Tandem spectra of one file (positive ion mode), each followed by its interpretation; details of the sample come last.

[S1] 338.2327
97.0648; 4 C6H9O+ / 101.0596; 4 / 123.0803; 3 / 202.0777; 13 / 288.1231; 4 / 288.1958; 14 C18H26NO2+ (loss of CH6O2) / 306.2064; 100 C18H28NO3+ (loss of CH4O) / 320.1490; 3 / 320.2222; 4 / 338.2327; 11 precursor
Interpretation: Ion C19H32NO4+, likely [M+H]+ of C19H31NO4; structure open. RT 6.0 min.

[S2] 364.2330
97.0648; 100 C6H9O+ / 99.0440; 49 C5H7O2+ / 101.0597; 56 C5H9O2+ / 109.0647; 34 C7H9O+ / 113.0596; 50 C6H9O2+ / 115.0753; 43 C6H11O2+ / 123.0804; 47 / 136.0618; 45 / 202.0777; 41 / 364.2340; 87 precursor
Interpretation: Ion C17H34NO7+, likely [M+NH4]+ of C17H30O7; structure open. RT 6.1 min.

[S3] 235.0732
93.0699; 65 C7H9+ (loss of C4H7KO3) / 97.0648; 19 C6H9O+ (loss of C5H7KO2) / 121.0648; 30 C8H9O+ (loss of C3H7KO2) / 123.0805; 22 / 133.1013; 19 C10H13+ (loss of CH3KO3) / 139.0754; 17 C8H11O2+ (loss of C3H5KO) / 147.0572; 100 C8H12K+ (loss of C3H4O3) / 175.0521; 49 C9H12KO+ (loss of C2H4O2) / 175.1118; 24 / 202.0777; 22
Interpretation: Ion formula C11H16KO3+; adduct and structure open. This ion alone may not settle the call. RT 6.1 min.

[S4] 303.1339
95.0855; 5 C7H11+ / 97.0648; 5 C6H9O+ / 123.0804; 6 / 202.0777; 36 / 229.1334; 11 C14H17N2O+ (loss of C2H2O3) / 257.1284; 100 C15H17N2O2+ (loss of CH2O2) / 285.1233; 23 C16H17N2O3+ (loss of H2O) / 285.1487; 5 / 285.1963; 5 / 303.1332; 26 precursor
Interpretation: Ion formula C16H19N2O4+; adduct and structure open. RT 6.1 min.

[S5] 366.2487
59.0492; 33 C3H7O+ / 95.0855; 39 C7H11+ / 97.0648; 100 C6H9O+ / 99.0440; 42 C5H7O2+ / 101.0597; 69 C5H9O2+ / 111.0805; 24 C7H11O+ / 113.0597; 38 C6H9O2+ / 123.0804; 48 / 131.0702; 45 C6H11O3+ / 202.0777; 81
Interpretation: Ion formula C17H36NO7+; adduct and structure open. RT 6.3 min.

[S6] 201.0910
129.0698; 5 C10H9+ (loss of C3H4O2) / 130.0777; 6 C10H10+• / 131.0855; 13 C10H11+ (loss of C3H2O2) / 145.1012; 5 C11H13+ (loss of C2O2) / 155.0856; 5 C12H11+ (loss of CH2O2) / 157.0648; 7 C11H9O+ (loss of C2H4O) / 158.0727; 5 C11H10O+• / 173.0961; 46 C12H13O+ (loss of CO) / 183.0804; 18 C13H11O+ (loss of H2O) / 201.0910; 100 precursor
Interpretation: Ion formula C13H13O2+; adduct and structure open. RT 6.3 min.

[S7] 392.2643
97.0648; 100 C6H9O+ / 99.0440; 80 C5H7O2+ / 101.0597; 47 C5H9O2+ / 109.0648; 33 C7H9O+ / 113.0597; 68 C6H9O2+ / 115.0753; 29 C6H11O2+ / 123.0804; 52 / 124.0393; 29 / 149.0234; 42 C8H5O3+ / 202.0777; 29
Interpretation: Ion formula C19H38NO7+; adduct and structure open. RT 6.4 min.

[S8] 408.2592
95.0855; 23 C7H11+ / 97.0647; 100 C6H9O+ / 99.0440; 76 C5H7O2+ / 101.0596; 37 C5H9O2+ / 109.0647; 30 C7H9O+ / 111.0804; 25 C7H11O+ / 113.0596; 52 C6H9O2+ / 115.0753; 27 C6H11O2+ / 123.0804; 37 / 202.0777; 32
Interpretation: Ion C19H38NO8+, likely [M+NH4]+ of C19H34O8; structure open. RT 6.4 min.

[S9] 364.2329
59.0492; 28 C3H7O+ / 95.0855; 36 C7H11+ / 97.0648; 100 C6H9O+ / 99.0440; 68 C5H7O2+ / 101.0597; 67 C5H9O2+ / 109.0648; 34 C7H9O+ / 113.0596; 71 C6H9O2+ / 115.0753; 32 C6H11O2+ / 123.0804; 52 / 202.0777; 99
Interpretation: Ion C17H34NO7+, likely [M+NH4]+ of C17H30O7; structure open. RT 6.6 min.

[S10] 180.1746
81.0699; 9 C6H9+ (loss of C6H13N) / 93.0698; 6 C7H9+ (loss of C5H13N) / 95.0855; 8 C7H11+ (loss of C5H11N) / 107.0854; 7 C8H11+ (loss of C4H11N) / 121.1011; 11 / 123.0804; 11 / 138.0994; 5 / 157.0173; 5 / 163.1481; 5 C12H19+ (loss of NH3) / 180.1746; 100 precursor
Interpretation: Ion formula C12H22N+; adduct and structure open. RT 6.8 min.

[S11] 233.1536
69.0699; 44 C5H9+ (loss of C10H12O2) / 83.0855; 23 C6H11+ (loss of C9H10O2) / 95.0855; 20 C7H11+ (loss of C8H10O2) / 145.1012; 18 C11H13+ (loss of C4H8O2) / 163.0753; 25 C10H11O2+ (loss of C5H10) / 177.0910; 23 C11H13O2+ (loss of C4H8) / 187.1481; 24 C14H19+ (loss of CH2O2) / 202.0777; 53 / 215.1430; 77 C15H19O+ (loss of H2O) / 233.1536; 100 precursor
Interpretation: Ion formula C15H21O2+; adduct and structure open. RT 6.9 min.
Ranked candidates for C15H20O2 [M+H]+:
14% C=C1C(=O)OC2CC3(C)CCCC(=C)C3CC12
86% none of these

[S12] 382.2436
59.0492; 27 C3H7O+ / 97.0647; 8 C6H9O+ / 101.0597; 9 C5H9O2+ / 103.0753; 100 C5H11O2+ / 113.0597; 4 C6H9O2+ / 123.0804; 5 / 129.0545; 10 C6H9O3+ / 161.1172; 15 C8H17O3+ / 187.0965; 39 C9H15O4+ (loss of C8H21NO4) / 202.0777; 14
Interpretation: Ion C17H36NO8+, likely [M+NH4]+ of C17H32O8; structure open. RT 7.0 min.

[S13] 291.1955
109.1012; 25 C8H13+ (loss of C10H14O3) / 119.0855; 26 C9H11+ (loss of C9H16O3) / 123.0804; 43 / 137.0961; 35 / 165.0910; 24 C10H13O2+ (loss of C8H14O) / 202.0777; 34 / 245.1898; 26 C17H25O+ (loss of CH2O2) / 263.2005; 38 / 273.1849; 71 C18H25O2+ (loss of H2O) / 291.1956; 100 precursor
Interpretation: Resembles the [M+H]+ spectrum of Isopetasol (CC(C)=C1CC2(C)C(=CC1=O)CCC(O)C2C, m/z 235.1693); the precursor differs by +C3H4O. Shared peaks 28, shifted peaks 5. Likely C18H26O3, observed as [M+H]+. The link is tentative. RT 7.1 min.

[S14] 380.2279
59.0492; 25 C3H7O+ / 95.0855; 29 C7H11+ / 97.0648; 100 C6H9O+ / 99.0440; 76 C5H7O2+ / 101.0597; 43 C5H9O2+ / 111.0804; 28 C7H11O+ / 113.0597; 53 C6H9O2+ / 123.0804; 33 / 202.0777; 27 / 320.2165; 35
Interpretation: Ion C17H34NO8+, likely [M+NH4]+ of C17H30O8; structure open. RT 7.2 min.

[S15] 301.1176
95.0855; 5 C7H11+ / 97.0647; 11 C6H9O+ / 99.0440; 4 C5H7O2+ / 111.0803; 5 C7H11O+ (loss of C6H12ClNaO3) / 123.0804; 4 / 165.1273; 9 C11H17O+ (loss of C2H6ClNaO3) / 183.1379; 12 C11H19O2+ (loss of C2H4ClNaO2) / 202.0777; 9 / 265.1410; 13 C13H22NaO4+ (loss of HCl) / 301.1176; 100 precursor
Interpretation: Ion C13H23ClNaO4+, likely [M+Na]+ of C13H23ClO4; structure open. RT 7.5 min.

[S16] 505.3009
97.0648; 30 C6H9O+ / 123.0416; 48 / 125.0961; 42 / 137.0572; 19 / 155.1067; 21 C9H15O2+ / 197.0784; 25 / 202.0777; 62 / 209.0783; 21 / 251.2006; 41 C16H27O2+ / 325.2375; 100 C19H33O4+ (loss of C6H12O6)
Interpretation: Ion formula C25H45O10+; adduct and structure open. This ion alone may not settle the call. RT 8.2 min.

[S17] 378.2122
57.0335; 31 C3H5O+ / 69.0335; 41 C4H5O+ / 95.0855; 37 C7H11+ / 97.0647; 100 C6H9O+ / 99.0440; 88 C5H7O2+ / 101.0596; 38 C5H9O2+ / 111.0804; 33 C7H11O+ / 113.0596; 51 C6H9O2+ / 115.0753; 31 C6H11O2+ / 123.0804; 42
Interpretation: Ion formula C17H32NO8+; adduct and structure open. RT 8.9 min.
Ranked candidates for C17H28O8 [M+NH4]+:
12% C(OCC(COCC1CO1)(COCC1CO1)COCC1CO1)C1CO1
88% none of these

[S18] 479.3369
67.0542; 41 C5H7+ / 81.0699; 53 C6H9+ / 95.0855; 59 C7H11+ / 97.0648; 62 C6H9O+ / 99.0440; 40 C5H7O2+ / 109.1011; 49 C8H13+ / 123.0804; 53 / 125.0961; 60 / 202.0777; 100 / 479.3358; 69 precursor
Interpretation: Ion formula C28H47O6+; adduct and structure open. RT 8.9 min.

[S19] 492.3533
60.0444; 50 C2H6NO+ / 155.0339; 17 C7H7O4+ / 202.0777; 25 / 284.2948; 100 C18H38NO+ / 302.3054; 86 C18H40NO2+ (loss of C7H10O6) / 326.3055; 24 C20H40NO2+ (loss of C5H10O6) / 344.3160; 17 C20H42NO3+ (loss of C5H8O5) / 456.3320; 21 C25H46NO6+ (loss of 2 H2O) / 474.3424; 23 C25H48NO7+ (loss of H2O) / 492.3531; 91 precursor
Interpretation: Ion C25H50NO8+, likely [M+H]+ of C25H49NO8; structure open. RT 9.1 min.

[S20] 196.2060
55.0543; 17 C4H7+ (loss of C9H19N) / 67.0542; 9 C5H7+ (loss of C8H19N) / 69.0699; 13 C5H9+ (loss of C8H17N) / 81.0699; 14 C6H9+ (loss of C7H17N) / 83.0855; 12 C6H11+ (loss of C7H15N) / 95.0855; 17 C7H11+ (loss of C6H15N) / 97.1011; 6 C7H13+ (loss of C6H13N) / 109.1011; 8 C8H13+ (loss of C5H13N) / 172.9895; 9 / 196.2060; 100 precursor
Interpretation: Ion formula C13H26N+; adduct and structure open. RT 9.2 min.

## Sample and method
Source given for the study: environmental samples
Study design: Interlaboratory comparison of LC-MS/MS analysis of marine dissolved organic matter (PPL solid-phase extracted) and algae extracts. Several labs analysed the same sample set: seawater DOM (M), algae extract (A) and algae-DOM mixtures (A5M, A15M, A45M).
Material: algae extract
Extract: PPL solid-phase extraction
Method: laboratory 19
Dataset: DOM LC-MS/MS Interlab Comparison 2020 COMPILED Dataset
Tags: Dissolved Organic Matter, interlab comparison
